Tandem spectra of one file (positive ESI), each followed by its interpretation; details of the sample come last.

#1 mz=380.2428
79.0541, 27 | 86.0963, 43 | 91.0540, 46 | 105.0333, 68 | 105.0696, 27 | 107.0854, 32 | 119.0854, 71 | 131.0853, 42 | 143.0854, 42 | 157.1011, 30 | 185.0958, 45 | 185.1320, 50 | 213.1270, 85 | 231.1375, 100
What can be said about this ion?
The ion is C21H34NO5+. Energy setting: 27.5.
Annotated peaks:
  231.1375 C15H19O2+
  185.1320 C14H17+
  185.0958 C13H13O+
  157.1011 C12H13+
  143.0854 C11H11+
  131.0853 C10H11+
  119.0854 C9H11+
  107.0854 C8H11+
  105.0696 C8H9+
  105.0333 C7H5O+
  91.0540 C7H7+
  86.0963 C5H12N+
  79.0541 C6H7+

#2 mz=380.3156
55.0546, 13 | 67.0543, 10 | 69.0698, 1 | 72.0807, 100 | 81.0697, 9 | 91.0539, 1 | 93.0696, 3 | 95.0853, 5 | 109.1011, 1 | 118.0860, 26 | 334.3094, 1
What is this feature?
Ion C23H42NO3+, likely [M+H]+ of C23H41NO3; structure open. Energy setting: 27.5.
Annotated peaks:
  118.0860 C5H12NO2+
  95.0853 C7H11+
  81.0697 C6H9+
  72.0807 C4H10N+
  67.0543 C5H7+
  55.0546 C4H7+

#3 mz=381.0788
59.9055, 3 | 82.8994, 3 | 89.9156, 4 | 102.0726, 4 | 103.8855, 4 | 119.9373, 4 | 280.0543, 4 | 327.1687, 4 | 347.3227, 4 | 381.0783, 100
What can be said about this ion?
No confident match or formula. Energy setting: 27.5.

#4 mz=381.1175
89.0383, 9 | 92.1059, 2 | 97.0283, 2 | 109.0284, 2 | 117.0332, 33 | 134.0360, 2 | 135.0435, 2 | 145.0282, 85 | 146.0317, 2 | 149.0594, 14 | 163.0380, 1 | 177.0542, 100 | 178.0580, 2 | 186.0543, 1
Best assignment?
The ion is C18H21O9+. Energy setting: 27.5.
Annotated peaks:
  177.0542 C10H9O3+
  149.0594 C9H9O2+
  145.0282 C9H5O2+
  117.0332 C8H5O+
  89.0383 C7H5+

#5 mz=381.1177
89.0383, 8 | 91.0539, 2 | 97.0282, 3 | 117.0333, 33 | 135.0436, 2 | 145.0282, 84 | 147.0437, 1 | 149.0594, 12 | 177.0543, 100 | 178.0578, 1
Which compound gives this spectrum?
The ion is C18H21O9+. Class: Cinnamic acids and derivatives. Energy setting: 27.5.
Annotated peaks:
  177.0543 C10H9O3+
  149.0594 C9H9O2+
  145.0282 C9H5O2+
  117.0333 C8H5O+
  89.0383 C7H5+

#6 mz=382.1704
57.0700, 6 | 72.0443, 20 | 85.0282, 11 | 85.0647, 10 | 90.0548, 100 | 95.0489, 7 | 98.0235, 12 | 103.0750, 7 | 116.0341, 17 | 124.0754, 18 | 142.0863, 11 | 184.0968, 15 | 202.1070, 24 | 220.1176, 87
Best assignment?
The ion is C15H28NO10+. Energy setting: 27.5.
Annotated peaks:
  220.1176 C9H18NO5+
  202.1070 C9H16NO4+
  184.0968 C9H14NO3+
  142.0863 C7H12NO2+
  124.0754 C7H10NO+
  116.0341 C4H6NO3+
  103.0750 C5H11O2+
  98.0235 C4H4NO2+
  95.0489 C6H7O+
  90.0548 C3H8NO2+
  85.0647 C5H9O+
  85.0282 C4H5O2+
  72.0443 C3H6NO+
  57.0700 C4H9+

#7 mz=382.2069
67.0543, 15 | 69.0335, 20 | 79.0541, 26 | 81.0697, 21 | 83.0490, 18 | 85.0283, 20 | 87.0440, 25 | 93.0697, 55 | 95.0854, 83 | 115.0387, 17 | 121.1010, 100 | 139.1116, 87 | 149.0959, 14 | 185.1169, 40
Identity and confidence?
The ion is C16H32NO9+. Energy setting: 27.5.
Annotated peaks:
  185.1169 C10H17O3+
  149.0959 C10H13O+
  139.1116 C9H15O+
  121.1010 C9H13+
  115.0387 C5H7O3+
  95.0854 C7H11+
  93.0697 C7H9+
  87.0440 C4H7O2+
  85.0283 C4H5O2+
  83.0490 C5H7O+
  81.0697 C6H9+
  79.0541 C6H7+
  69.0335 C4H5O+
  67.0543 C5H7+

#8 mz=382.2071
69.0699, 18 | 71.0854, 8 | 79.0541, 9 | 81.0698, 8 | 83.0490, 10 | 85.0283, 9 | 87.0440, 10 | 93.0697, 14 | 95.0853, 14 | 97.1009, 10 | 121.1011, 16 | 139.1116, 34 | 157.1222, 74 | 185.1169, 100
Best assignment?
The ion is C16H32NO9+. Energy setting: 27.5.
Annotated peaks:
  185.1169 C10H17O3+
  157.1222 C9H17O2+
  139.1116 C9H15O+
  121.1011 C9H13+
  97.1009 C7H13+
  95.0853 C7H11+
  93.0697 C7H9+
  87.0440 C4H7O2+
  85.0283 C4H5O2+
  83.0490 C5H7O+
  81.0698 C6H9+
  79.0541 C6H7+
  71.0854 C5H11+
  69.0699 C5H9+

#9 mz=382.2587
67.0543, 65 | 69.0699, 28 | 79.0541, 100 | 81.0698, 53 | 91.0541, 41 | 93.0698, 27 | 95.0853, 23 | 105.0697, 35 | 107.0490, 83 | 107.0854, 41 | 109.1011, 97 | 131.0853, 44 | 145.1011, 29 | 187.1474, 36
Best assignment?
The ion is C21H36NO5+. Energy setting: 27.5.
Annotated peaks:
  187.1474 C14H19+
  145.1011 C11H13+
  131.0853 C10H11+
  109.1011 C8H13+
  107.0854 C8H11+
  107.0490 C7H7O+
  105.0697 C8H9+
  95.0853 C7H11+
  93.0698 C7H9+
  91.0541 C7H7+
  81.0698 C6H9+
  79.0541 C6H7+
  69.0699 C5H9+
  67.0543 C5H7+

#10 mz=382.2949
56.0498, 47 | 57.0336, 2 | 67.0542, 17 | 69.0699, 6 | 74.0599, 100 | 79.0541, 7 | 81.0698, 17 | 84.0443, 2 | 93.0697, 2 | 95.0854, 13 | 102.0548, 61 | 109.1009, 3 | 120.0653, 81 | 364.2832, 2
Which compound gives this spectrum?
The ion is C22H40NO4+. Energy setting: 27.5.
Annotated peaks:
  120.0653 C4H10NO3+
  102.0548 C4H8NO2+
  95.0854 C7H11+
  81.0698 C6H9+
  79.0541 C6H7+
  74.0599 C3H8NO+
  69.0699 C5H9+
  67.0542 C5H7+
  56.0498 C3H6N+

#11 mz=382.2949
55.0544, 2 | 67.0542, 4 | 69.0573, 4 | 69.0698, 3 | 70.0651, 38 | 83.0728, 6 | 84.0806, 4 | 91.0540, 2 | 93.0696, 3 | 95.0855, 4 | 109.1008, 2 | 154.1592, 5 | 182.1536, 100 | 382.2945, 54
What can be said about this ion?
Best ion formula, uncertain: C22H40NO4+. Energy setting: 27.5.
Annotated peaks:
  382.2945 C22H40NO4+ precursor
  182.1536 C11H20NO+
  154.1592 C10H20N+
  70.0651 C4H8N+

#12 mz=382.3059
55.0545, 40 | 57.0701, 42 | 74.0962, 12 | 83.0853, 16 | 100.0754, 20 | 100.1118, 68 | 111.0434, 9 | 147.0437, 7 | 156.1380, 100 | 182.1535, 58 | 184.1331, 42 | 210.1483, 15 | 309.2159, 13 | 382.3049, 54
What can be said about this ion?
Best ion formula, uncertain: C21H40N3O3+. Energy setting: 27.5.
Annotated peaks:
  382.3049 C21H40N3O3+ precursor
  309.2159 C17H29N2O3+ loss of C4H11N
  210.1483 C12H20NO2+
  184.1331 C10H18NO2+
  182.1535 C11H20NO+
  156.1380 C9H18NO+
  147.0437 C9H7O2+
  111.0434 C6H7O2+
  100.1118 C6H14N+
  100.0754 C5H10NO+
  83.0853 C6H11+
  74.0962 C4H12N+
  57.0701 C4H9+
  55.0545 C4H7+

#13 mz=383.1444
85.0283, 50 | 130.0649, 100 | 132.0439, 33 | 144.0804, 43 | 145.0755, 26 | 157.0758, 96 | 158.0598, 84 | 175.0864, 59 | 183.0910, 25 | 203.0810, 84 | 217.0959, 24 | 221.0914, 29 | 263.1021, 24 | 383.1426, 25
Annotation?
Ion C17H23N2O8+, likely [M+H]+ of C17H22N2O8; structure open. Energy setting: 27.5.
Annotated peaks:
  383.1426 C17H23N2O8+ precursor
  263.1021 C13H15N2O4+
  221.0914 C11H13N2O3+
  217.0959 C12H13N2O2+
  203.0810 C11H11N2O2+
  183.0910 C12H11N2+
  175.0864 C10H11N2O+
  158.0598 C10H8NO+
  157.0758 C10H9N2+
  145.0755 C9H9N2+
  144.0804 C10H10N+
  132.0439 C8H6NO+
  130.0649 C9H8N+
  85.0283 C4H5O2+

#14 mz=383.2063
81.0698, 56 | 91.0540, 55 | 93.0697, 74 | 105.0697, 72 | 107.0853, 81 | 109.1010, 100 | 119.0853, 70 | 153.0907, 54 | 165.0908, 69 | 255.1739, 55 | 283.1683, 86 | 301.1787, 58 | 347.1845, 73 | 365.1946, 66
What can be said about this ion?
The ion is C20H31O7+. Energy setting: 27.5.
Annotated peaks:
  365.1946 C20H29O6+ loss of H2O
  347.1845 C20H27O5+ loss of 2 H2O
  301.1787 C19H25O3+ loss of CH6O4
  283.1683 C19H23O2+
  255.1739 C18H23O+
  165.0908 C10H13O2+
  153.0907 C9H13O2+
  119.0853 C9H11+
  109.1010 C8H13+
  107.0853 C8H11+
  105.0697 C8H9+
  93.0697 C7H9+
  91.0540 C7H7+
  81.0698 C6H9+

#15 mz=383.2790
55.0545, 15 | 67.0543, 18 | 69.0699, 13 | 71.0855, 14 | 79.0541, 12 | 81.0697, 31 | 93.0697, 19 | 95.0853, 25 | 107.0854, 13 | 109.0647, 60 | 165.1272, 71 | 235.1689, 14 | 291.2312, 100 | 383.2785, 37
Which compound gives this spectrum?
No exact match. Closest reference: MG 18:3 ([M+H]+ 353.2686), shifted by +30.0106 (+CH2O). Likely C22H38O5, observed as [M+H]+. The link is tentative. Energy setting: 27.5.
Annotated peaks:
  383.2785 C22H39O5+ precursor
  291.2312 C19H31O2+ loss of C3H8O3
  165.1272 C11H17O+
  109.0647 C7H9O+
  107.0854 C8H11+
  95.0853 C7H11+
  93.0697 C7H9+
  81.0697 C6H9+
  79.0541 C6H7+
  69.0699 C5H9+
  67.0543 C5H7+
  55.0545 C4H7+

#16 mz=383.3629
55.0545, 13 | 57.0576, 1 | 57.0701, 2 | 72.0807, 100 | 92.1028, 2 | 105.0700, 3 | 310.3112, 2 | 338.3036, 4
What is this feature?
Ion C23H47N2O2+, likely [M+H]+ of C23H46N2O2; structure open. Energy setting: 27.5.
Annotated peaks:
  72.0807 C4H10N+
  55.0545 C4H7+
Candidates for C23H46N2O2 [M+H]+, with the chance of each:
  N-[(2S)-1-amino-3-methyl-1-oxobutan-2-yl]octadecanamide, CCCCCCCCCCCCCCCCCC(=O)NC(C(N)=O)C(C)C: 17%
  N-[(2S)-2-amino-3-methylbutanoyl]octadecanamide, CCCCCCCCCCCCCCCCCC(=O)NC(=O)C(N)C(C)C: 8%
  not listed: 75%

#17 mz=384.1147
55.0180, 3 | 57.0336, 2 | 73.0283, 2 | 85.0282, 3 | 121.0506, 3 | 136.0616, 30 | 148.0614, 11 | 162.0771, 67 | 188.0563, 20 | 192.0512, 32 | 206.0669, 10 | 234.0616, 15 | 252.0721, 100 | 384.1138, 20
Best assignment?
[M+H]+, C14H17N5O8, n1cn(C2OC(CO)C(O)C2O)c2ncnc(NC(CC(=O)O)C(=O)O)c12, S-N6-succinyladenosine [level 2]. Energy setting: 27.5.
Annotated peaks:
  384.1138 C14H18N5O8+ precursor
  252.0721 C9H10N5O4+ (*n1cnc2c(NC(CC(=O)O)C(=O)O)ncnc21)
  234.0616 C9H8N5O3+
  206.0669 C8H8N5O2+
  192.0512 C7H6N5O2+
  188.0563 C8H6N5O+
  162.0771 C7H8N5+
  148.0614 C6H6N5+
  136.0616 C5H6N5+ protonated adenine
  121.0506 C5H5N4+
  85.0282 C4H5O2+
  73.0283 C3H5O2+

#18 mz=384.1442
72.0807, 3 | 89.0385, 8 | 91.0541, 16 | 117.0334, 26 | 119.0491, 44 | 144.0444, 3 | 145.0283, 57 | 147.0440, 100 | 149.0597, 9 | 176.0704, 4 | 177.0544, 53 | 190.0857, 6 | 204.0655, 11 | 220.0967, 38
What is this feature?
Ion C21H22NO6+, likely [M+H]+ of C21H21NO6; structure open. Energy setting: 27.5.
Annotated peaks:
  220.0967 C12H14NO3+
  204.0655 C11H10NO3+
  190.0857 C11H12NO2+
  177.0544 C10H9O3+
  149.0597 C9H9O2+
  147.0440 C9H7O2+
  145.0283 C9H5O2+
  119.0491 C8H7O+
  117.0334 C8H5O+
  91.0541 C7H7+
  89.0385 C7H5+
Candidates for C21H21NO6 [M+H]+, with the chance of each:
  COc1cc(C=CC(=O)CC(=O)C=Cc2ccc(O)c(OCN)c2)ccc1O: 21%
  not listed: 79%

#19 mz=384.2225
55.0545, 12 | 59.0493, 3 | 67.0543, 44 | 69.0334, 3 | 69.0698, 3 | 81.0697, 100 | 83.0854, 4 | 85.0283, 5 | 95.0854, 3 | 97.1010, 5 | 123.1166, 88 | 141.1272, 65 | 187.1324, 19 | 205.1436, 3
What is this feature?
Ion C16H34NO9+, likely [M+NH4]+ of C16H30O9; structure open. Energy setting: 27.5.
Annotated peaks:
  187.1324 C10H19O3+
  141.1272 C9H17O+
  123.1166 C9H15+
  97.1010 C7H13+
  85.0283 C4H5O2+
  81.0697 C6H9+
  67.0543 C5H7+
  55.0545 C4H7+

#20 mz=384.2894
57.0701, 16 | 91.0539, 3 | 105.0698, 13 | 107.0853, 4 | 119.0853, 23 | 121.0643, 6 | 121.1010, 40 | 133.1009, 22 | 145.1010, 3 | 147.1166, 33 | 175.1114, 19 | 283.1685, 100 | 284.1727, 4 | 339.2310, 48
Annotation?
The ion is C25H38NO2+. Energy setting: 27.5.
Annotated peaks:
  339.2310 C23H31O2+ loss of C2H7N
  283.1685 C19H23O2+
  175.1114 C12H15O+
  147.1166 C11H15+
  133.1009 C10H13+
  121.1010 C9H13+
  121.0643 C8H9O+
  119.0853 C9H11+
  107.0853 C8H11+
  105.0698 C8H9+
  57.0701 C4H9+

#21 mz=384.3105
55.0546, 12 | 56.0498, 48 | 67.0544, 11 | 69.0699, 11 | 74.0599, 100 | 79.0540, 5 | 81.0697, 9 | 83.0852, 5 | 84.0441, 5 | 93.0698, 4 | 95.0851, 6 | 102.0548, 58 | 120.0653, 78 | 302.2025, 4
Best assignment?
The ion is C22H42NO4+. Class: Carboxylic acids and derivatives. Energy setting: 27.5.
Annotated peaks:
  120.0653 C4H10NO3+
  102.0548 C4H8NO2+
  95.0851 C7H11+
  93.0698 C7H9+
  84.0441 C4H6NO+
  83.0852 C6H11+
  81.0697 C6H9+
  79.0540 C6H7+
  74.0599 C3H8NO+
  69.0699 C5H9+
  67.0544 C5H7+
  56.0498 C3H6N+
  55.0546 C4H7+

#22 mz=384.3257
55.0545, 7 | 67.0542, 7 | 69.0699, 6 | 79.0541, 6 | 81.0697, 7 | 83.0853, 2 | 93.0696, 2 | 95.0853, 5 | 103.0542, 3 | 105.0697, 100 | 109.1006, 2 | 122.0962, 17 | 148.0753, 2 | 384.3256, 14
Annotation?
Ion C26H42NO+, likely [M+H]+ of C26H41NO; structure open. Energy setting: 27.5.
Annotated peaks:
  384.3256 C26H42NO+ precursor
  122.0962 C8H12N+
  105.0697 C8H9+
  95.0853 C7H11+
  81.0697 C6H9+
  79.0541 C6H7+
  69.0699 C5H9+
  67.0542 C5H7+
  55.0545 C4H7+

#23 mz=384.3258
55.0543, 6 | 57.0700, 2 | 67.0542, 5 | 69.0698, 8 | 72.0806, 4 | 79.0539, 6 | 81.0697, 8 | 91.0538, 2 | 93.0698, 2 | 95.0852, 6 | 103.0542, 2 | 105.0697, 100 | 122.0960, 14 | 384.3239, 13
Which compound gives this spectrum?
Ion C26H42NO+, likely [M+H]+ of C26H41NO; structure open. Energy setting: 27.5.
Annotated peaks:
  384.3239 C26H42NO+ precursor
  122.0960 C8H12N+
  105.0697 C8H9+
  95.0852 C7H11+
  81.0697 C6H9+
  79.0539 C6H7+
  69.0698 C5H9+
  67.0542 C5H7+
  55.0543 C4H7+

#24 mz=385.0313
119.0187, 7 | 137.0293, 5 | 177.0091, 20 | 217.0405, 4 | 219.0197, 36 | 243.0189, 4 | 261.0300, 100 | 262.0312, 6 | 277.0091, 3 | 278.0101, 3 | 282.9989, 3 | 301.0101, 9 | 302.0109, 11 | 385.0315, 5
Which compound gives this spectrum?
Unassigned. Energy setting: 27.5.

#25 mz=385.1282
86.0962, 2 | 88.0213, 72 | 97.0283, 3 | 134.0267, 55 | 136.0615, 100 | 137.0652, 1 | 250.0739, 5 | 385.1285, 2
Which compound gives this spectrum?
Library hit: S-adenosylhomocysteine; C14H20N6O5S; [M+H]+; C1(CSCCC(N)C(=O)O)OC(n2cnc3c(N)ncnc32)C(O)C1O. Energy setting: 27.5.
Annotated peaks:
  385.1285 C14H21N6O5S+ precursor
  250.0739 C9H16NO5S+ (*C1OC(CSCCC(N)C(=O)O)C(O)C1O)
  136.0615 C5H6N5+ protonated adenine
  134.0267 C4H8NO2S+ (*SCCC(N)C(=O)O)
  97.0283 C5H5O2+
  88.0213 C3H6NS+

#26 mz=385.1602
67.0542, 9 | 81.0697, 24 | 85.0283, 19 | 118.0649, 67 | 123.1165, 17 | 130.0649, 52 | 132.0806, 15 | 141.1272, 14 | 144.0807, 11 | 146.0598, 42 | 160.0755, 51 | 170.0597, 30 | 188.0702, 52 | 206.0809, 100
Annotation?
Ion C17H25N2O8+, likely [M+NH4]+ of C17H21NO8; structure open. Energy setting: 27.5.
Annotated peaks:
  206.0809 C11H12NO3+
  188.0702 C11H10NO2+
  170.0597 C11H8NO+
  160.0755 C10H10NO+
  146.0598 C9H8NO+
  144.0807 C10H10N+
  141.1272 C9H17O+
  132.0806 C9H10N+
  130.0649 C9H8N+
  123.1165 C9H15+
  118.0649 C8H8N+
  85.0283 C4H5O2+
  81.0697 C6H9+
  67.0542 C5H7+
Candidates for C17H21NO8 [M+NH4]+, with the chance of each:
  O=C(O)C(Cc1c[nH]c2ccccc12)OC1OC(CO)C(O)C(O)C1O (in silico): 12%
  not listed: 88%

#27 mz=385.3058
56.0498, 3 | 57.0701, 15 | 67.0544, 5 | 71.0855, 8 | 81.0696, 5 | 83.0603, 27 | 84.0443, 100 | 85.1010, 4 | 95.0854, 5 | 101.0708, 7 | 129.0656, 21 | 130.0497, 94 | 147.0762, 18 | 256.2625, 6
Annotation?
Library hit: Gln-C16:0; C21H40N2O4; [M+H]+; CCCCCCCCCCCCCCCC(=O)NC(CCC(N)=O)C(=O)O. The spectrum does not place double bonds or branches. Energy setting: 27.5.
Annotated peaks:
  256.2625 C16H34NO+
  147.0762 C5H11N2O3+
  130.0497 C5H8NO3+
  129.0656 C5H9N2O2+
  101.0708 C4H9N2O+
  95.0854 C7H11+
  85.1010 C6H13+
  84.0443 C4H6NO+
  83.0603 C4H7N2+
  81.0696 C6H9+
  71.0855 C5H11+
  67.0544 C5H7+
  57.0701 C4H9+
  56.0498 C3H6N+

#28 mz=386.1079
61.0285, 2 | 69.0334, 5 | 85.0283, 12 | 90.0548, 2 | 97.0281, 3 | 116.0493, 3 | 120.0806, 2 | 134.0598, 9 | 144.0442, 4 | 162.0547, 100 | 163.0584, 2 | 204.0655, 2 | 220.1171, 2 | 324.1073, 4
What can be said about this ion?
Best ion formula, uncertain: C16H20NO10+. Energy setting: 27.5.
Annotated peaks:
  162.0547 C9H8NO2+
  144.0442 C9H6NO+
  134.0598 C8H8NO+
  85.0283 C4H5O2+
  69.0334 C4H5O+

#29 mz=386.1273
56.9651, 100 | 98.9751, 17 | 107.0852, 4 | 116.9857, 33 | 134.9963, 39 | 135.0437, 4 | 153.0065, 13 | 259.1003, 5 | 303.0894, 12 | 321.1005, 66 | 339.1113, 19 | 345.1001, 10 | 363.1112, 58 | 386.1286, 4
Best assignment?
Unknown. Energy setting: 27.5.

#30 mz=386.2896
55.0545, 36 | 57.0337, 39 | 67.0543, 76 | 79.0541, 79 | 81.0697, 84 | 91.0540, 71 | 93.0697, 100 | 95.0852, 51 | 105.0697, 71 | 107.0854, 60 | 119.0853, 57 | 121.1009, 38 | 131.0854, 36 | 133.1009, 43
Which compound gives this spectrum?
The ion is C21H40NO5+. Class: Fatty Acyls. Energy setting: 27.5.
Annotated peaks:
  133.1009 C10H13+
  131.0854 C10H11+
  121.1009 C9H13+
  119.0853 C9H11+
  107.0854 C8H11+
  105.0697 C8H9+
  95.0852 C7H11+
  93.0697 C7H9+
  91.0540 C7H7+
  81.0697 C6H9+
  79.0541 C6H7+
  67.0543 C5H7+
  57.0337 C3H5O+
  55.0545 C4H7+

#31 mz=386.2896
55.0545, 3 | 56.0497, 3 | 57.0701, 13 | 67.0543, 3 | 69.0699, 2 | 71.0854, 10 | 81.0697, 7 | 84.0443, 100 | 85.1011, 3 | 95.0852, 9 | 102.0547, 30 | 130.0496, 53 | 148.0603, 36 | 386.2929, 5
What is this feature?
[M+H]+ of C21H39NO5; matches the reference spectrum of CCCCCCCCCCCCCCCC(=O)NC(CCC(=O)O)C(=O)O. The spectrum does not place double bonds or branches. Energy setting: 27.5.
Annotated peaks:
  386.2929 C21H40NO5+ precursor
  148.0603 C5H10NO4+
  130.0496 C5H8NO3+
  102.0547 C4H8NO2+
  95.0852 C7H11+
  85.1011 C6H13+
  84.0443 C4H6NO+
  81.0697 C6H9+
  71.0854 C5H11+
  69.0699 C5H9+
  67.0543 C5H7+
  57.0701 C4H9+
  56.0497 C3H6N+
  55.0545 C4H7+

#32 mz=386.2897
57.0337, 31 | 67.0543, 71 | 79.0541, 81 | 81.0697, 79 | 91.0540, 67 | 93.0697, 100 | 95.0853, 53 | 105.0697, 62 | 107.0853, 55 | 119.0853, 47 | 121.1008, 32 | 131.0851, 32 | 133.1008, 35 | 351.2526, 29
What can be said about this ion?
The ion is C21H40NO5+. Class: Fatty Acyls. Energy setting: 27.5.
Annotated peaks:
  351.2526 C21H35O4+ loss of H2O + NH3
  133.1008 C10H13+
  131.0851 C10H11+
  121.1008 C9H13+
  119.0853 C9H11+
  107.0853 C8H11+
  105.0697 C8H9+
  95.0853 C7H11+
  93.0697 C7H9+
  91.0540 C7H7+
  81.0697 C6H9+
  79.0541 C6H7+
  67.0543 C5H7+
  57.0337 C3H5O+

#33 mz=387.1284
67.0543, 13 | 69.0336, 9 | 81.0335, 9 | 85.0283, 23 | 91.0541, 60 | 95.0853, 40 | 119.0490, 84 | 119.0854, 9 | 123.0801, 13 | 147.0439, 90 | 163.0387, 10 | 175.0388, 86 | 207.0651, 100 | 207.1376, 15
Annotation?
Ion C17H23O10+, likely [M+H]+ of C17H22O10; structure open. Energy setting: 27.5.
Annotated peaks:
  207.1376 C13H19O2+
  207.0651 C11H11O4+
  175.0388 C10H7O3+
  163.0387 C9H7O3+
  147.0439 C9H7O2+
  123.0801 C8H11O+
  119.0854 C9H11+
  119.0490 C8H7O+
  95.0853 C7H11+
  91.0541 C7H7+
  85.0283 C4H5O2+
  81.0335 C5H5O+
  69.0336 C4H5O+
  67.0543 C5H7+
Candidates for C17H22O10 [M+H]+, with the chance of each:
  COc1cc(C=CC(=O)OCC2OC(O)C(O)C(O)C2O)cc(OC)c1O: 5%
  Sinapoylhexoside, COc1cc(C=CC(=O)OC2OC(CO)C(O)C(O)C2O)cc(OC)c1O: 5%
  COc1cc(C=CC(=O)OCC(O)C(O)C(O)C(O)C=O)cc(OC)c1O: 4%
  not listed: 86%

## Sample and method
Species named by the depositors: Zea mays
Mass spectrometer: Q Exactive
Title: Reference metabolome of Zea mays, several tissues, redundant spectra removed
